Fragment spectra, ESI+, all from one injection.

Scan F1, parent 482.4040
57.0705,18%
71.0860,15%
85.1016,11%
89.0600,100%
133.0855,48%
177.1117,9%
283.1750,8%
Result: Ion C25H56NO7+, likely [M+NH4]+ of C25H52O7; structure open. Likely class: Organooxygen compounds. Eluted at 615 s.
Possible structures for C25H52O7 [M+NH4]+ (probability): 0.30 CCCCCCCCCCCCCOCCOCCOCCOCCOCCOCCO | 0.11 CC(C)CCCCCCCCCCOCCOCCOCCOCCOCCOCCO | 0.59 not listed
Peak assignments: m/z 283.1750 C12H27O7+ | m/z 85.1016 C6H13+ | m/z 71.0860 C5H11+ | m/z 57.0705 C4H9+

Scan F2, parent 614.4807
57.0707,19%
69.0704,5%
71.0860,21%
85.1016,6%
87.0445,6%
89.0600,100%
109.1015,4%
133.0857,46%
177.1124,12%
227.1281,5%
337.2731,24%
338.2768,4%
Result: Ion formula probably C31H68NO10+. Eluted at 619 s.
Possible structures for C31H64O10 [M+NH4]+ (probability): 0.35 CCCCCCCCCCCCCOCCOCCOCCOCCOCCOCCOCCOCCOCCO | 0.65 not listed
Peak assignments: m/z 337.2731 C21H37O3+ | m/z 227.1281 C12H19O4+ | m/z 177.1124 C8H17O4+ | m/z 133.0857 C6H13O3+ | m/z 109.1015 C8H13+ | m/z 89.0600 C4H9O2+ | m/z 87.0445 C4H7O2+ | m/z 85.1016 C6H13+ | m/z 71.0860 C5H11+ | m/z 69.0704 C5H9+ | m/z 57.0707 C4H9+

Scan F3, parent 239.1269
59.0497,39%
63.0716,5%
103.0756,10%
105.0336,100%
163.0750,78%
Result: Ion C13H19O4+, likely [M+H]+ of C13H18O4; structure open. Eluted at 639 s.
Possible structures for C13H18O4 [M+H]+ (probability): 0.14 2-[2-(2-methoxyethoxy)ethoxy]-1-phenylethanone, COCCOCCOCC(=O)c1ccccc1 | 0.09 1-(2-hydroxypropoxy)propan-2-yl benzoate, CC(O)COCC(C)OC(=O)c1ccccc1 | 0.77 not listed
Peak assignments: m/z 163.0750 C10H11O2+ loss of C3H8O2 | m/z 105.0336 C7H5O+ | m/z 103.0756 C5H11O2+ | m/z 59.0497 C3H7O+

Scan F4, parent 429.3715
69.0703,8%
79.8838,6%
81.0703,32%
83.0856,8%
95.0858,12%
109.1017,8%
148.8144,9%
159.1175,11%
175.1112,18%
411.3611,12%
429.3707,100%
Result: The ion is C29H49O2+. Likely class: Steroids and steroid derivatives. Eluted at 626 s.
Peak assignments: m/z 429.3707 C29H49O2+ precursor | m/z 411.3611 C29H47O+ loss of H2O | m/z 175.1112 C12H15O+ | m/z 159.1175 C12H15+ | m/z 109.1017 C8H13+ | m/z 95.0858 C7H11+ | m/z 83.0856 C6H11+ | m/z 81.0703 C6H9+ | m/z 69.0703 C5H9+

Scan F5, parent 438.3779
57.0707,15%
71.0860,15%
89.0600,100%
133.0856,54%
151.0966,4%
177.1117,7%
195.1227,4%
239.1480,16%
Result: Ion C23H52NO6+, likely [M+NH4]+ of C23H48O6; structure open. Likely class: Organooxygen compounds. Eluted at 629 s.
Possible structures for C23H48O6 [M+NH4]+ (probability): 0.30 2-[2-[2-[2-(2-tridecoxyethoxy)ethoxy]ethoxy]ethoxy]ethanol, CCCCCCCCCCCCCOCCOCCOCCOCCOCCO | 0.70 not listed
Peak assignments: m/z 239.1480 C10H23O6+ | m/z 195.1227 C8H19O5+ | m/z 151.0966 C6H15O4+ | m/z 71.0860 C5H11+ | m/z 57.0707 C4H9+

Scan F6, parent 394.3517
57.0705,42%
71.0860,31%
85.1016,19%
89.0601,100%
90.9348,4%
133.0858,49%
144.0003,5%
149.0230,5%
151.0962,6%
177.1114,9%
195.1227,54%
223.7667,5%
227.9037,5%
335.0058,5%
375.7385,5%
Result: Ion C21H48NO5+, likely [M+NH4]+ of C21H44O5; structure open. Likely class: Organooxygen compounds. Eluted at 617 s.
Possible structures for C21H44O5 [M+NH4]+ (probability): 0.30 2-[2-[2-(2-tridecoxyethoxy)ethoxy]ethoxy]ethanol, CCCCCCCCCCCCCOCCOCCOCCOCCO | 0.05 2-[2-[2-[2-(11-methyldodecoxy)ethoxy]ethoxy]ethoxy]ethanol, CC(C)CCCCCCCCCCOCCOCCOCCOCCO | 0.65 not listed
Peak assignments: m/z 195.1227 C8H19O5+ | m/z 151.0962 C6H15O4+ | m/z 85.1016 C6H13+ | m/z 71.0860 C5H11+ | m/z 57.0705 C4H9+

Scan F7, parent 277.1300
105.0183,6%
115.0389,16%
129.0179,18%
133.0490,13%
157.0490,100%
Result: C12H20O7, seen as [M+H]+; assigned to Triethyl citrate, CCOC(=O)CC(O)(CC(=O)OCC)C(=O)OCC. Likely class: Carboxylic acids and derivatives. Eluted at 645 s.
Possible structures for C12H20O7 [M+H]+ (probability): 0.94 Triethyl citrate, CCOC(=O)CC(O)(CC(=O)OCC)C(=O)OCC | 0.06 not listed
Peak assignments: m/z 157.0490 C7H9O4+ | m/z 133.0490 C5H9O4+ | m/z 129.0179 C5H5O4+ | m/z 115.0389 C5H7O3+ | m/z 105.0183 C3H5O4+

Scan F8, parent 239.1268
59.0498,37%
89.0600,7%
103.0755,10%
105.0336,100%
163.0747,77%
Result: Ion C13H19O4+, likely [M+H]+ of C13H18O4; structure open. Eluted at 617 s.
Possible structures for C13H18O4 [M+H]+ (probability): 0.14 2-[2-(2-methoxyethoxy)ethoxy]-1-phenylethanone, COCCOCCOCC(=O)c1ccccc1 | 0.09 1-(2-hydroxypropoxy)propan-2-yl benzoate, CC(O)COCC(C)OC(=O)c1ccccc1 | 0.77 not listed
Peak assignments: m/z 163.0747 C10H11O2+ loss of C3H8O2 | m/z 105.0336 C7H5O+ | m/z 103.0755 C5H11O2+ | m/z 89.0600 C4H9O2+ | m/z 59.0498 C3H7O+

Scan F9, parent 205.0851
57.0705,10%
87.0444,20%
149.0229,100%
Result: The ion is C12H13O3+. Eluted at 632 s.
Peak assignments: m/z 149.0229 C8H5O3+ loss of C4H8 | m/z 87.0444 C4H7O2+ | m/z 57.0705 C4H9+

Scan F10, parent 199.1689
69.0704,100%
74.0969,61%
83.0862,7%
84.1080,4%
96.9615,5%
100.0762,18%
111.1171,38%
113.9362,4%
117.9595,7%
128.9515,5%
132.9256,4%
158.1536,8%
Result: Ion C12H23O2+, likely [M+H]+ of C12H22O2; structure open. Eluted at 645 s.
Peak assignments: m/z 111.1171 C8H15+ loss of C4H8O2 | m/z 83.0862 C6H11+ | m/z 69.0704 C5H9+

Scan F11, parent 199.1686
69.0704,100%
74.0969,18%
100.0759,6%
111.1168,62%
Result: The ion is C12H23O2+. Eluted at 624 s.
Possible structures for C12H24O3 [M+H-H2O]+ (probability): 0.11 CC(C)C(=O)OCC(C)(C)C(O)C(C)C | 0.89 not listed
Peak assignments: m/z 111.1168 C8H15+ loss of C4H8O2 | m/z 69.0704 C5H9+

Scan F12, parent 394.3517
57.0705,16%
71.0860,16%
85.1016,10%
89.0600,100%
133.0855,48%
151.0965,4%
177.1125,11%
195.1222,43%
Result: Ion C21H48NO5+, likely [M+NH4]+ of C21H44O5; structure open. Likely class: Organooxygen compounds. Eluted at 638 s.
Possible structures for C21H44O5 [M+NH4]+ (probability): 0.30 2-[2-[2-(2-tridecoxyethoxy)ethoxy]ethoxy]ethanol, CCCCCCCCCCCCCOCCOCCOCCOCCO | 0.05 2-[2-[2-[2-(11-methyldodecoxy)ethoxy]ethoxy]ethoxy]ethanol, CC(C)CCCCCCCCCCOCCOCCOCCOCCO | 0.65 not listed
Peak assignments: m/z 195.1222 C8H19O5+ | m/z 151.0965 C6H15O4+ | m/z 85.1016 C6H13+ | m/z 71.0860 C5H11+ | m/z 57.0705 C4H9+

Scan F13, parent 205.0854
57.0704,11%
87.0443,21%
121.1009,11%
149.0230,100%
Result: The ion is C12H13O3+. Eluted at 620 s.
Peak assignments: m/z 149.0230 C8H5O3+ loss of C4H8 | m/z 121.1009 C9H13+ loss of C3O3 | m/z 87.0443 C4H7O2+ | m/z 57.0704 C4H9+

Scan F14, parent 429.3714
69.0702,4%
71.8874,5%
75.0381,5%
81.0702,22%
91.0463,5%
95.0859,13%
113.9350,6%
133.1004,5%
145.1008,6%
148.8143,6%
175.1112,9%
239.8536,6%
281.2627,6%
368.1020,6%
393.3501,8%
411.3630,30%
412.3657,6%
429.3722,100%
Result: The ion is C29H49O2+. Eluted at 647 s.
Peak assignments: m/z 429.3722 C29H49O2+ precursor | m/z 411.3630 C29H47O+ loss of H2O | m/z 393.3501 C29H45+ loss of 2 H2O | m/z 175.1112 C12H15O+ | m/z 145.1008 C11H13+ | m/z 133.1004 C10H13+ | m/z 95.0859 C7H11+ | m/z 81.0702 C6H9+ | m/z 69.0702 C5H9+

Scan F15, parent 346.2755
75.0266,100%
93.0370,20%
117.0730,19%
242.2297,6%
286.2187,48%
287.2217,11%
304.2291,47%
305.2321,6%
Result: Unknown. Eluted at 642 s.

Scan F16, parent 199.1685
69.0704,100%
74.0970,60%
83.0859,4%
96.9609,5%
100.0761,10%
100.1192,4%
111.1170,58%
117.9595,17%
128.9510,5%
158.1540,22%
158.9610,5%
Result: Ion C12H23O2+, likely [M+H]+ of C12H22O2; structure open. Eluted at 634 s.
Peak assignments: m/z 111.1170 C8H15+ loss of C4H8O2 | m/z 83.0859 C6H11+ | m/z 69.0704 C5H9+

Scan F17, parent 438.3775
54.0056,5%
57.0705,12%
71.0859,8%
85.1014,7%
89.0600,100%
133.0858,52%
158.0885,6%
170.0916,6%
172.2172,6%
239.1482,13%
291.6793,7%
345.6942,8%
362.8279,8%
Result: Ion C23H52NO6+, likely [M+NH4]+ of C23H48O6; structure open. Likely class: Organooxygen compounds. Eluted at 640 s.
Possible structures for C23H48O6 [M+NH4]+ (probability): 0.30 2-[2-[2-[2-(2-tridecoxyethoxy)ethoxy]ethoxy]ethoxy]ethanol, CCCCCCCCCCCCCOCCOCCOCCOCCOCCO | 0.70 not listed
Peak assignments: m/z 239.1482 C10H23O6+ | m/z 85.1014 C6H13+ | m/z 71.0859 C5H11+ | m/z 57.0705 C4H9+

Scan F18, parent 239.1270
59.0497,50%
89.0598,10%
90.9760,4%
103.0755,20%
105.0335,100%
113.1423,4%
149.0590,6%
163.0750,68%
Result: Ion C13H19O4+, likely [M+H]+ of C13H18O4; structure open. Eluted at 628 s.
Possible structures for C13H18O4 [M+H]+ (probability): 0.14 2-[2-(2-methoxyethoxy)ethoxy]-1-phenylethanone, COCCOCCOCC(=O)c1ccccc1 | 0.09 1-(2-hydroxypropoxy)propan-2-yl benzoate, CC(O)COCC(C)OC(=O)c1ccccc1 | 0.77 not listed
Peak assignments: m/z 163.0750 C10H11O2+ loss of C3H8O2 | m/z 149.0590 C9H9O2+ loss of C4H10O2 | m/z 105.0335 C7H5O+ | m/z 103.0755 C5H11O2+ | m/z 89.0598 C4H9O2+ | m/z 59.0497 C3H7O+

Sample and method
Listed for the study as a whole: Bacteria, Fungi
Instrument: Q Exactive Plus
Study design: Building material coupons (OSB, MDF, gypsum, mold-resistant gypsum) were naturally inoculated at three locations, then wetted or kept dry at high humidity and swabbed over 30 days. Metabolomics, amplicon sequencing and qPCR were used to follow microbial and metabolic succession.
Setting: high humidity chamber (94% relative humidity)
Material: building material coupon swab
Data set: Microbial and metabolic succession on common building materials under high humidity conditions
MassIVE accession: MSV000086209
